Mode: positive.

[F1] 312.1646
59.0498 (int. 106) = C3H7O+
103.0756 (int. 44) = C5H11O2+
117.0548 (int. 999) = C5H9O3+
161.0806 (int. 51) = C7H13O4+
216.8514 (int. 95)
216.8648 (int. 47)
220.0956 (int. 43)
234.0762 (int. 33)
234.1115 (int. 55)
252.0848 (int. 49)
252.1221 (int. 53)
262.1070 (int. 71)
266.1009 (int. 52)
266.1381 (int. 53)
280.0804 (int. 92)
280.1176 (int. 85)
294.0972 (int. 133)
294.1329 (int. 135)
295.1169 (int. 43)
295.1382 (int. 52)
312.1622 (int. 60) = precursor
ID: Ion C12H26NO8+, likely [M+NH4]+ of C12H22O8; structure open. Retention 4.1 min.
Structure candidates for C12H22O8 [M+NH4]+, most likely first: COC(=O)COCCOCCOCCOCC(=O)OC 9%; CC(O)C(=O)OCCOCCOCCOC(=O)C(C)O 8%; O=C(O)CCOCCOCCOCCOCCC(=O)O 6%; COCC(=O)OCCOCCOCCOC(=O)COC 4%; not listed 73%

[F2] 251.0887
57.0342 (int. 46) = C3H5O+
59.0498 (int. 999) = C3H7O+
117.0912 (int. 253) = C6H13O2+
175.1327 (int. 41)
251.0890 (int. 469) = precursor
ID: The ion is C11H16NaO5+. Another ion of the same compound would help confirm this. Retention 4.2 min.

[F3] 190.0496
149.0232 (int. 125) = C8H5O3+
162.0548 (int. 622) = C9H8NO2+
190.0497 (int. 999) = precursor
ID: Ion C10H8NO3+, likely [M+H]+ of C10H7NO3; structure open. Retention 4.4 min.
Structure candidates for C10H7NO3 [M+H]+, most likely first: Kynurenic acid, O=C(O)c1cc(=O)c2ccccc2[nH]1 30%; 8-hydroxy-2-quinolinecarboxylic acid, O=C(O)c1ccc2cccc(O)c2n1 5%; not listed 65%

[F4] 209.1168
93.0703 (int. 33) = C7H9+
95.0496 (int. 31) = C6H7O+
99.0445 (int. 42) = C5H7O2+
107.0858 (int. 36) = C8H11+
109.0650 (int. 33) = C7H9O+
121.0650 (int. 39) = C8H9O+
121.1013 (int. 52) = C9H13+
131.0856 (int. 41) = C10H11+
135.0804 (int. 52) = C9H11O+
145.1011 (int. 97) = C11H13+
149.0597 (int. 53) = C9H9O2+
149.0961 (int. 95) = C10H13O+
163.0752 (int. 40) = C10H11O2+
163.1116 (int. 259) = C11H15O+
173.0960 (int. 200) = C12H13O+
177.0909 (int. 42)
191.1065 (int. 999) = C12H15O2+
209.1172 (int. 408) = precursor
ID: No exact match. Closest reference: Loliolide, CC1(C)CC(O)CC2(C)OC(=O)C=C12 ([M+H]+ 197.1172), shifted by +12.0000 (+C). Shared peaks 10, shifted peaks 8. Formula C12H16O3, [M+H]+. The link is tentative. Retention 4.8 min.

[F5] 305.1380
157.1013 (int. 137) = C12H13+
159.1166 (int. 130) = C12H15+
161.0960 (int. 98) = C11H13O+
171.1167 (int. 184) = C13H15+
173.1326 (int. 85) = C13H17+
185.0961 (int. 174) = C13H13O+
185.1324 (int. 93) = C14H17+
187.1116 (int. 106) = C13H15O+
189.0910 (int. 129) = C12H13O2+
199.0756 (int. 101) = C13H11O2+
199.1116 (int. 237) = C14H15O+
201.1277 (int. 138) = C14H17O+
203.1063 (int. 154) = C13H15O2+
213.0909 (int. 124) = C14H13O2+
213.1273 (int. 116) = C15H17O+
217.0862 (int. 154) = C13H13O3+
217.1221 (int. 278) = C14H17O2+
218.2468 (int. 226)
227.1066 (int. 193) = C15H15O2+
231.1016 (int. 172) = C14H15O3+
231.1374 (int. 135)
241.1220 (int. 144) = C16H17O2+
245.0809 (int. 191) = C14H13O4+
245.1169 (int. 365) = C15H17O3+
245.1536 (int. 127)
259.0967 (int. 105) = C15H15O4+
259.1328 (int. 313) = C16H19O3+
259.1688 (int. 128)
263.1272 (int. 88)
269.1536 (int. 88)
273.0891 (int. 148)
273.1105 (int. 178)
277.1430 (int. 86) = C16H21O4+
287.1272 (int. 267)
287.1642 (int. 234)
305.1377 (int. 999) = precursor
ID: The ion is C17H21O5+. Retention 5.9 min.

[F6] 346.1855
95.0860 (int. 66) = C7H11+
97.0653 (int. 55) = C6H9O+
101.0601 (int. 82) = C5H9O2+
107.0495 (int. 251) = C7H7O+
111.0444 (int. 58) = C6H7O2+
114.0917 (int. 81)
121.0651 (int. 89) = C8H9O+
125.0599 (int. 62) = C7H9O2+
135.0440 (int. 59) = C8H7O2+
149.0597 (int. 652) = C9H9O2+
153.0546 (int. 203) = C8H9O3+
167.0703 (int. 651) = C9H11O3+
181.0858 (int. 325) = C10H13O3+
205.0860 (int. 116)
216.1718 (int. 63)
216.1848 (int. 442)
219.1015 (int. 114) = C13H15O3+
229.1584 (int. 121)
233.1173 (int. 77) = C14H17O3+
237.0750 (int. 57)
237.1124 (int. 60) = C13H17O4+
247.0964 (int. 484) = C14H15O4+
251.0912 (int. 60) = C13H15O5+
251.1282 (int. 77) = C14H19O4+
265.1068 (int. 181) = C14H17O5+
269.1024 (int. 84) = C13H17O6+
279.1224 (int. 999) = C15H19O5+
283.1180 (int. 91) = C14H19O6+
297.0970 (int. 128)
297.1332 (int. 114) = C15H21O6+
305.1366 (int. 82)
311.1123 (int. 97)
311.1484 (int. 255)
314.1375 (int. 106) = C15H22O7+•
329.1230 (int. 111)
329.1588 (int. 93)
ID: Ion C16H28NO7+, likely [M+NH4]+ of C16H24O7; structure open. Retention 6.0 min.

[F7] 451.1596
239.1068 (int. 125) = C16H15O2+
267.1015 (int. 109) = C17H15O3+
269.1172 (int. 104) = C17H17O3+
271.0963 (int. 103) = C16H15O4+
271.1328 (int. 103) = C17H19O3+
281.1169 (int. 106) = C18H17O3+
299.1271 (int. 149)
313.1064 (int. 153)
313.1430 (int. 149)
323.1278 (int. 100) = C20H19O4+
327.1221 (int. 158)
327.1573 (int. 139)
331.1172 (int. 108) = C18H19O6+
341.1016 (int. 101)
341.1385 (int. 134) = C20H21O5+
345.1335 (int. 162) = C19H21O6+
355.1169 (int. 157)
355.1545 (int. 158) = C21H23O5+
359.1116 (int. 190)
359.1475 (int. 168)
369.1324 (int. 116)
373.1278 (int. 234) = C20H21O7+
373.1634 (int. 167)
387.1432 (int. 203)
387.1801 (int. 121)
391.1381 (int. 159)
401.1228 (int. 120) = C21H21O8+
401.1561 (int. 133)
405.1542 (int. 158) = C21H25O8+
405.1901 (int. 115)
415.1387 (int. 164) = C22H23O8+
415.1749 (int. 163)
419.1340 (int. 160) = C21H23O9+
433.1493 (int. 219) = C22H25O9+
433.1853 (int. 199)
451.1581 (int. 999) = precursor
ID: The ion is C22H27O10+. Retention 6.0 min.

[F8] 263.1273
69.0705 (int. 40)
83.0497 (int. 40)
93.0704 (int. 48) = C7H9+
105.0702 (int. 55) = C8H9+
119.0859 (int. 41) = C9H11+
121.0650 (int. 175) = C8H9O+
131.0856 (int. 53) = C10H11+
133.0648 (int. 42) = C9H9O+
133.1010 (int. 45) = C10H13+
135.0804 (int. 64) = C9H11O+
143.0854 (int. 50) = C11H11+
147.0802 (int. 54) = C10H11O+
151.0752 (int. 150) = C9H11O2+
157.1011 (int. 78) = C12H13+
159.0806 (int. 46) = C11H11O+
161.0958 (int. 77) = C11H13O+
165.0909 (int. 53) = C10H13O2+
175.0754 (int. 70) = C11H11O2+
175.1116 (int. 105) = C12H15O+
179.0701 (int. 45) = C10H11O3+
185.0961 (int. 57) = C13H13O+
189.0910 (int. 77) = C12H13O2+
189.1273 (int. 79) = C13H17O+
199.1116 (int. 69) = C14H15O+
203.0704 (int. 128)
203.1066 (int. 213) = C13H15O2+
217.0857 (int. 60)
217.1221 (int. 301) = C14H17O2+
221.1171 (int. 67) = C13H17O3+
231.0651 (int. 69)
231.1013 (int. 79)
235.1326 (int. 132) = C14H19O3+
245.0807 (int. 60)
245.1168 (int. 128) = C15H17O3+
245.1540 (int. 42)
263.1262 (int. 999) = precursor
ID: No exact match. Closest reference: Terrecyclic Acid, C=C1C(=O)CC2C3CCC(C(=O)O)C12CC3(C)C ([M+H]+ 249.1485), shifted by +13.9793 (+O -H2). 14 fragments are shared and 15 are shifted. Likely C15H18O4, observed as [M+H]+. The scaffold is a hypothesis. Retention 6.1 min.

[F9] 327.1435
119.0860 (int. 245) = C9H11+
145.1011 (int. 265) = C11H13+
151.0754 (int. 243) = C9H11O2+
161.0596 (int. 263) = C10H9O2+
161.0963 (int. 306) = C11H13O+
175.0753 (int. 430) = C11H11O2+
177.0910 (int. 295) = C11H13O2+
179.1066 (int. 340) = C11H15O2+
189.0909 (int. 445) = C12H13O2+
191.1064 (int. 235) = C12H15O2+
193.0859 (int. 382) = C11H13O3+
203.0700 (int. 254)
203.1063 (int. 366) = C13H15O2+
207.1017 (int. 553) = C12H15O3+
217.0858 (int. 463) = C13H13O3+
221.0809 (int. 261) = C12H13O4+
221.1172 (int. 414) = C13H17O3+
231.1014 (int. 420) = C14H15O3+
235.0966 (int. 702) = C13H15O4+
245.0807 (int. 292) = C14H13O4+
249.1120 (int. 999) = C14H17O4+
253.1067 (int. 306) = C13H17O5+
253.1220 (int. 226)
263.0916 (int. 465) = C14H15O5+
263.1274 (int. 305) = C15H19O4+
267.0856 (int. 254)
267.1022 (int. 229)
267.1223 (int. 512) = C14H19O5+
267.1383 (int. 280)
277.1071 (int. 621) = C15H17O5+
281.1378 (int. 429)
281.1536 (int. 230)
291.1219 (int. 250)
295.1171 (int. 595)
309.1305 (int. 389)
327.1415 (int. 502) = precursor
ID: Ion C16H23O7+, likely [M+H]+ of C16H22O7; structure open. Retention 6.2 min.

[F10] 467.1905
109.0651 (int. 155) = C7H9O+
215.1797 (int. 999) = C16H23+
227.1067 (int. 115) = C15H15O2+
239.1067 (int. 120) = C16H15O2+
241.1227 (int. 116) = C16H17O2+
255.1020 (int. 137) = C16H15O3+
269.1174 (int. 127) = C17H17O3+
283.0958 (int. 126)
283.1327 (int. 131) = C18H19O3+
297.1120 (int. 125)
301.1069 (int. 134) = C17H17O5+
311.1276 (int. 164)
315.1222 (int. 122)
329.1017 (int. 123)
329.1385 (int. 149) = C19H21O5+
339.1228 (int. 129) = C20H19O5+
343.1539 (int. 137) = C20H23O5+
357.1343 (int. 172) = C20H21O6+
361.1283 (int. 142) = C19H21O7+
371.1122 (int. 133) = C20H19O7+
371.1489 (int. 225) = C21H23O6+
375.1433 (int. 172)
389.1234 (int. 170) = C20H21O8+
389.1595 (int. 301) = C21H25O7+
399.1430 (int. 178)
403.1385 (int. 146) = C21H23O8+
403.1748 (int. 228) = C22H27O7+
407.1334 (int. 144) = C20H23O9+
407.1699 (int. 160) = C21H27O8+
417.1183 (int. 163)
417.1541 (int. 292) = C22H25O8+
431.1699 (int. 144) = C23H27O8+
435.1282 (int. 210)
435.1660 (int. 170) = C22H27O9+
449.1806 (int. 232) = C23H29O9+
467.1895 (int. 542) = precursor
ID: Ion C23H31O10+, likely [M+H]+ of C23H30O10; structure open. Retention 6.5 min.

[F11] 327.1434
83.0498 (int. 472) = C5H7O+
119.0857 (int. 376) = C9H11+
123.0807 (int. 340) = C8H11O+
145.1013 (int. 340) = C11H13+
147.0800 (int. 378) = C10H11O+
161.0957 (int. 402) = C11H13O+
163.0751 (int. 387) = C10H11O2+
165.0911 (int. 383) = C10H13O2+
175.0753 (int. 575) = C11H11O2+
179.1067 (int. 346) = C11H15O2+
189.0909 (int. 890) = C12H13O2+
193.0860 (int. 461) = C11H13O3+
203.1061 (int. 484) = C13H15O2+
207.1014 (int. 538) = C12H15O3+
217.0858 (int. 584) = C13H13O3+
219.7428 (int. 656)
221.1172 (int. 589) = C13H17O3+
231.1015 (int. 371) = C14H15O3+
235.0966 (int. 999) = C13H15O4+
235.1328 (int. 436) = C14H19O3+
249.1125 (int. 950) = C14H17O4+
249.1484 (int. 474) = C15H21O3+
253.1074 (int. 467) = C13H17O5+
263.1282 (int. 351) = C15H19O4+
267.1035 (int. 364)
267.1227 (int. 887) = C14H19O5+
267.1380 (int. 550)
277.1068 (int. 623) = C15H17O5+
277.1440 (int. 415)
281.1382 (int. 656) = C15H21O5+
281.1541 (int. 488)
295.1170 (int. 860)
309.1296 (int. 426)
309.1494 (int. 377)
309.1696 (int. 381)
327.1416 (int. 398) = precursor
ID: The ion is C16H23O7+. Retention 7.0 min.

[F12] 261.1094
69.0705 (int. 92) = C5H9+
81.0704 (int. 30) = C6H9+
97.0651 (int. 36) = C6H9O+
101.0237 (int. 37) = C4H5O3+
111.0444 (int. 61) = C6H7O2+
111.0806 (int. 58) = C7H11O+
115.0392 (int. 46) = C5H7O3+
119.0856 (int. 30) = C9H11+
129.0911 (int. 99) = C7H13O2+
131.0854 (int. 36) = C10H11+
143.0702 (int. 106) = C7H11O3+
145.1013 (int. 36) = C11H13+
147.1167 (int. 51) = C11H15+
157.1011 (int. 38) = C12H13+
159.0801 (int. 37) = C11H11O+
159.1170 (int. 39) = C12H15+
165.1274 (int. 35) = C11H17O+
166.1307 (int. 31)
173.0962 (int. 80) = C12H13O+
175.0966 (int. 40) = C8H15O4+
175.1119 (int. 37) = C12H15O+
187.0757 (int. 35) = C12H11O2+
187.1116 (int. 71) = C13H15O+
193.1226 (int. 36) = C12H17O2+
194.1256 (int. 81)
201.0912 (int. 125) = C13H13O2+
201.1275 (int. 72)
212.1361 (int. 73)
215.1068 (int. 64)
215.1433 (int. 41)
229.0847 (int. 44) = C12H14NaO3+
229.1224 (int. 33)
233.1171 (int. 53)
243.1014 (int. 50)
243.1378 (int. 72)
261.1102 (int. 999) = precursor
ID: The ion is C13H18NaO4+. Another ion of the same compound would help confirm this. Retention 7.2 min.

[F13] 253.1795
69.0705 (int. 163) = C5H9+
81.0704 (int. 182) = C6H9+
83.0861 (int. 246) = C6H11+
85.0653 (int. 162) = C5H9O+
95.0860 (int. 278) = C7H11+
107.0858 (int. 441) = C8H11+
109.1014 (int. 482) = C8H13+
111.0807 (int. 263) = C7H11O+
113.0600 (int. 249) = C6H9O2+
119.0857 (int. 480) = C9H11+
121.1013 (int. 402) = C9H13+
123.0805 (int. 230) = C8H11O+
123.1169 (int. 309) = C9H15+
125.0962 (int. 715) = C8H13O+
133.1012 (int. 348) = C10H13+
135.0802 (int. 179) = C9H11O+
135.1167 (int. 182) = C10H15+
137.0961 (int. 604) = C9H13O+
147.1167 (int. 239) = C11H15+
149.1324 (int. 201) = C11H17+
155.1066 (int. 523)
159.1166 (int. 258) = C12H15+
175.1117 (int. 252) = C12H15O+
175.1481 (int. 559) = C13H19+
177.1273 (int. 437) = C12H17O+
179.1063 (int. 146) = C11H15O2+
189.1636 (int. 268)
193.0860 (int. 164)
193.1222 (int. 273) = C12H17O2+
193.1586 (int. 689) = C13H21O+
195.1378 (int. 166)
217.1586 (int. 598) = C15H21O+
221.1172 (int. 278)
235.1334 (int. 182)
235.1691 (int. 999) = C15H23O2+
253.1797 (int. 770) = precursor
ID: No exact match. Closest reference: 5-hydroxyculmorin, CC1(C)C(O)CCC2(C)C3C(O)CC2(C)C(O)C31 ([M+H-H2O]+ 237.1849), shifted by +15.9949 (+O). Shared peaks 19, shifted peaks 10. That gives C15H25O3+. Treat the relationship as a lead only. Retention 8.3 min.

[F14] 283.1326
69.0705 (int. 20) = C5H9+
81.0705 (int. 43) = C6H9+
83.0860 (int. 17)
93.0703 (int. 25) = C7H9+
95.0860 (int. 63) = C7H11+
97.0652 (int. 18) = C6H9O+
107.0858 (int. 22) = C8H11+
109.1016 (int. 40) = C8H13+
119.0857 (int. 17)
121.1013 (int. 46) = C9H13+
133.1014 (int. 24) = C10H13+
135.1168 (int. 22) = C10H15+
137.0961 (int. 19) = C9H13O+
145.1012 (int. 21) = C11H13+
149.0962 (int. 25) = C10H13O+
159.1168 (int. 17)
163.1116 (int. 26) = C11H15O+
181.1585 (int. 43)
191.1065 (int. 24) = C12H15O2+
205.1223 (int. 18)
205.1586 (int. 17)
215.1796 (int. 27)
220.9536 (int. 25)
223.1125 (int. 34) = C16H15O+
223.1337 (int. 25)
223.1477 (int. 23)
223.1694 (int. 28)
233.1538 (int. 36)
237.1273 (int. 17)
251.1275 (int. 21)
251.1641 (int. 60)
251.2000 (int. 42)
265.1221 (int. 434) = C18H17O2+
265.1792 (int. 36)
269.1747 (int. 63)
283.1326 (int. 999) = precursor
ID: The ion is C18H19O3+. Retention 8.9 min.

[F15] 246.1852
57.0707 (int. 89) = C4H9+
60.9539 (int. 84)
83.0861 (int. 143) = C6H11+
95.0860 (int. 150) = C7H11+
105.0703 (int. 977) = C8H9+
109.1015 (int. 380) = C8H13+
119.0857 (int. 623) = C9H11+
126.0552 (int. 94)
131.0857 (int. 99) = C10H11+
144.0892 (int. 93)
145.1013 (int. 159) = C11H13+
150.1362 (int. 185)
158.1041 (int. 106)
186.1000 (int. 102)
186.1360 (int. 107)
205.1233 (int. 102)
215.1648 (int. 213)
229.1589 (int. 391) = C16H21O+
246.1858 (int. 999) = precursor
ID: The ion is C16H24NO+. Retention 9.2 min.

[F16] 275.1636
69.0705 (int. 46) = C5H9+
81.0704 (int. 55) = C6H9+
83.0861 (int. 90) = C6H11+
95.0859 (int. 76) = C7H11+
97.0651 (int. 53) = C6H9O+
97.1016 (int. 60) = C7H13+
105.0701 (int. 52) = C8H9+
107.0857 (int. 55) = C8H11+
119.0855 (int. 56) = C9H11+
121.1015 (int. 62) = C9H13+
133.1011 (int. 56) = C10H13+
145.1011 (int. 72) = C11H13+
159.1166 (int. 65) = C12H15+
163.1480 (int. 127) = C12H19+
173.0961 (int. 64) = C12H13O+
173.1322 (int. 63) = C13H17+
181.1588 (int. 58)
183.1170 (int. 52) = C14H15+
187.1117 (int. 88) = C13H15O+
187.1480 (int. 51) = C14H19+
197.1326 (int. 63) = C15H17+
198.1853 (int. 105)
201.0914 (int. 65) = C13H13O2+
201.1274 (int. 86) = C14H17O+
215.1066 (int. 125) = C14H15O2+
215.1430 (int. 181) = C15H19O+
217.1223 (int. 107) = C14H17O2+
220.9607 (int. 83)
229.1591 (int. 74) = C16H21O+
234.1618 (int. 999) = C15H22O2+•
243.1017 (int. 71)
243.1379 (int. 242) = C16H19O2+
247.1689 (int. 47) = C16H23O2+
257.1536 (int. 117) = C17H21O2+
257.1895 (int. 68)
275.1634 (int. 756) = precursor
ID: The ion is C17H23O3+. Retention 9.3 min.

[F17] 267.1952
57.0706 (int. 76) = C4H9+
69.0705 (int. 95) = C5H9+
81.0705 (int. 160) = C6H9+
83.0860 (int. 65) = C6H11+
85.0653 (int. 132) = C5H9O+
93.0703 (int. 68) = C7H9+
95.0859 (int. 200) = C7H11+
97.0652 (int. 67) = C6H9O+
97.1016 (int. 61) = C7H13+
107.0858 (int. 83) = C8H11+
109.1016 (int. 108) = C8H13+
115.0391 (int. 57)
119.0855 (int. 91) = C9H11+
121.1012 (int. 117) = C9H13+
123.0804 (int. 65) = C8H11O+
123.1170 (int. 59) = C9H15+
133.1011 (int. 138) = C10H13+
137.0960 (int. 63) = C9H13O+
147.0803 (int. 55)
147.1167 (int. 113) = C11H15+
151.1117 (int. 54) = C10H15O+
165.1273 (int. 77) = C11H17O+
175.1477 (int. 53) = C13H19+
189.1636 (int. 200) = C14H21+
191.1430 (int. 63) = C13H19O+
207.1379 (int. 87) = C13H19O2+
207.1742 (int. 189) = C14H23O+
217.1584 (int. 87) = C15H21O+
218.0693 (int. 81)
218.0828 (int. 64)
225.1842 (int. 55)
235.1328 (int. 80)
235.1691 (int. 640) = C15H23O2+
239.2005 (int. 99)
249.1847 (int. 180) = C16H25O2+
267.1952 (int. 999) = precursor
ID: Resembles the [M+H]+ spectrum of Methyl jasmonate (CCC=CCC1C(=O)CCC1CC(=O)OC, m/z 225.1485); the precursor differs by +C3H6. 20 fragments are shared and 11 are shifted. Ion C16H27O3+, neutral C16H26O3. The link is tentative. Retention 9.6 min.

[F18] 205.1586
67.0548 (int. 30) = C5H7+
69.0705 (int. 26) = C5H9+
79.0548 (int. 34) = C6H7+
81.0704 (int. 35) = C6H9+
91.0547 (int. 27) = C7H7+
93.0703 (int. 82) = C7H9+
95.0859 (int. 55) = C7H11+
97.0652 (int. 23) = C6H9O+
105.0702 (int. 44) = C8H9+
107.0859 (int. 95) = C8H11+
109.0651 (int. 21) = C7H9O+
109.1014 (int. 31) = C8H13+
113.9640 (int. 27)
117.0700 (int. 22) = C9H9+
119.0856 (int. 59) = C9H11+
121.0648 (int. 20) = C8H9O+
121.1014 (int. 122) = C9H13+
123.0806 (int. 39) = C8H11O+
131.0855 (int. 78) = C10H11+
133.1012 (int. 23) = C10H13+
135.0804 (int. 25) = C9H11O+
135.1168 (int. 52) = C10H15+
145.1011 (int. 153) = C11H13+
147.1170 (int. 31) = C11H15+
149.0233 (int. 246)
149.0962 (int. 46) = C10H13O+
149.1324 (int. 28) = C11H17+
154.9902 (int. 23)
159.1168 (int. 72) = C12H15+
161.1323 (int. 45) = C12H17+
163.1120 (int. 34) = C11H15O+
163.1480 (int. 27) = C12H19+
177.1274 (int. 30) = C12H17O+
187.1117 (int. 30)
187.1480 (int. 389) = C14H19+
205.1586 (int. 999) = precursor
ID: The ion is C14H21O+. Retention 9.6 min.

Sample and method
Source given for the study: environmental samples
Study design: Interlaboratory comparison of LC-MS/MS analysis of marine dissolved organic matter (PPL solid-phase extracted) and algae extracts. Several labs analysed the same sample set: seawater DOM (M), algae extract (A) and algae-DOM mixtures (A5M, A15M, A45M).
Extract: PPL solid-phase extraction
Material: algae extract 5% in marine DOM
Method: laboratory 8
Data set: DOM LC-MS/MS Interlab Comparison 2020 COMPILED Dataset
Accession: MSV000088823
